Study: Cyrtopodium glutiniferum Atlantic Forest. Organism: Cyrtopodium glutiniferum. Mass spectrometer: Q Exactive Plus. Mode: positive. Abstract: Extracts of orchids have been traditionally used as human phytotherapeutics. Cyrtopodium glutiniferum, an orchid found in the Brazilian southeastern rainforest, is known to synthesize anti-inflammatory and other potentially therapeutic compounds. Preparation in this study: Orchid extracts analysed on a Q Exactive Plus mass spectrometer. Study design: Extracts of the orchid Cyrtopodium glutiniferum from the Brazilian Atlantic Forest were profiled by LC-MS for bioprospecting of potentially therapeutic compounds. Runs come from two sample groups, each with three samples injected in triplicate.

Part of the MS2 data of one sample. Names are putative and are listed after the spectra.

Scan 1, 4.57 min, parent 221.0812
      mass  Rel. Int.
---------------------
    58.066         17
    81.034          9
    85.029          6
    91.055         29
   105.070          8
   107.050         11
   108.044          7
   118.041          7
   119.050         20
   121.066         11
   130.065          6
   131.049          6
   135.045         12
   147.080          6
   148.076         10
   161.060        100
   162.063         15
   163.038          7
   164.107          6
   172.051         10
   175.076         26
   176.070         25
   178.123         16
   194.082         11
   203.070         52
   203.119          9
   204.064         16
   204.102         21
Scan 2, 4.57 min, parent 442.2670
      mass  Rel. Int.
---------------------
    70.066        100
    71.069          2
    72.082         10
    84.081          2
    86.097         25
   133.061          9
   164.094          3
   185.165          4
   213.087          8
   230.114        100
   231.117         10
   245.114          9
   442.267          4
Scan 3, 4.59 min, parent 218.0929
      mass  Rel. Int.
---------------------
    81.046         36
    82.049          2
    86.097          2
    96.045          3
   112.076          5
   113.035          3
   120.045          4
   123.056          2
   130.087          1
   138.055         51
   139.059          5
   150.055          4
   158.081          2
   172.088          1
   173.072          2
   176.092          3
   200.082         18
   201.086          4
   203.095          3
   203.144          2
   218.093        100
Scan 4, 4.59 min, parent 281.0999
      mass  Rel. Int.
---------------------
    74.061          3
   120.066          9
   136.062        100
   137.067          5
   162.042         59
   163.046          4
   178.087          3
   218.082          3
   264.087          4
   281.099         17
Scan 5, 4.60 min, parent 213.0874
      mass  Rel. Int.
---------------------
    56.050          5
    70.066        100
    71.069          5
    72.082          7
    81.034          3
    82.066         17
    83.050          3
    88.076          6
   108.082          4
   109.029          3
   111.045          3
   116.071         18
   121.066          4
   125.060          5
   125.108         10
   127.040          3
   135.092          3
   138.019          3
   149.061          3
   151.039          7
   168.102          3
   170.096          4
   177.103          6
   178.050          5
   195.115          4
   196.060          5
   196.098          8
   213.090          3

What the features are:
1 (221.0812): Composition C12H13O4+; not identified further.
Assigned peaks: 81.034 C5H5O+ (C7H8O3 lost) | 85.029 C4H5O2+ (C8H8O2 lost) | 91.055 C7H7+ (C5H6O4 lost) | 105.070 C8H9+ (C4H4O4 lost) | 107.050 C7H7O+ (C5H6O3 lost) | 119.050 C8H7O+ (C4H6O3 lost) | 121.066 C8H9O+ (C4H4O3 lost) | 131.049 C9H7O+ (C3H6O3 lost) | 135.045 C8H7O2+ (C4H6O2 lost) | 161.060 C10H9O2+ (C2H4O2 lost) | 175.076 C11H11O2+ (CH2O2 lost)
2 (442.2670): Likely formula C20H35N5O6 ([M+H]+, ion C20H36N5O6+).
Assigned peaks: 70.066 C4H8N+ | 72.082 C4H10N+ | 86.097 C5H12N+ | 133.061 C4H9N2O3+ | 213.087 C9H13N2O4+ | 230.114 C9H16N3O4+ | 245.114 C10H17N2O5+ (C10H19N3O lost) | 442.267 precursor
Structure candidates for C20H35N5O6 [M+H]+, most likely first: CC(C)CC(N)C(=O)NC(C(=O)N1CCCC1C(=O)NC(CC(N)=O)C(=O)O)C(C)C (in silico): 0.07 | CCC(C)C(N)C(=O)NC(C(=O)N1CCCC1C(=O)NC(CC(N)=O)C(=O)O)C(C)C (in silico): 0.04 | not listed: 0.89
3 (218.0929): Likely formula C11H11N3O2 ([M+H]+, ion C11H12N3O2+). Confidence 0.99.
Assigned peaks: 81.046 C4H5N2+ (C7H7NO2 lost) | 96.045 C5H6NO+ (C6H6N2O lost) | 113.035 C4H5N2O2+ (C7H7N lost) | 120.045 C7H6NO+ (C4H6N2O lost) | 123.056 C6H7N2O+ (C5H5NO lost) | 138.055 C7H8NO2+ (C4H4N2 lost) | 150.055 C8H8NO2+ (C3H4N2 lost) | 200.082 C11H10N3O+ (H2O lost) | 218.093 precursor
4 (281.0999): Likely formula C10H12N6O4 ([M+H]+, ion C10H13N6O4+). Confidence 0.99.
Assigned peaks: 120.066 C4H10NO3+ (C6H3N5O lost) | 136.062 C5H6N5+ (C5H7NO4 lost) | 162.042 C6H4N5O+ (C4H9NO3 lost) | 281.099 precursor
Structure candidates for C10H12N6O4 [M+H]+, most likely first: 3-hydroxy-2-(7H-purin-6-ylcarbamoylamino)butanoic acid, CC(O)C(NC(=O)Nc1ncnc2nc[nH]c12)C(=O)O: 0.61 | not listed: 0.39
5 (213.0874): Composition C9H13N2O4+; not identified further. Confidence 0.98.
Assigned peaks: 56.050 C3H6N+ (C6H7NO4 lost) | 70.066 C4H8N+ (C5H5NO4 lost) | 72.082 C4H10N+ (C5H3NO4 lost) | 82.066 C5H8N+ (C4H5NO4 lost) | 88.076 C4H10NO+ (C5H3NO3 lost) | 116.071 C5H10NO2+ (C4H3NO2 lost) | 125.060 C7H9O2+ (C2H4N2O2 lost) | 125.108 C7H13N2+ (C2O4 lost) | 151.039 C8H7O3+ (CH6N2O lost) | 178.050 C9H8NO3+ (H2O + NH3 lost) | 213.090 precursor
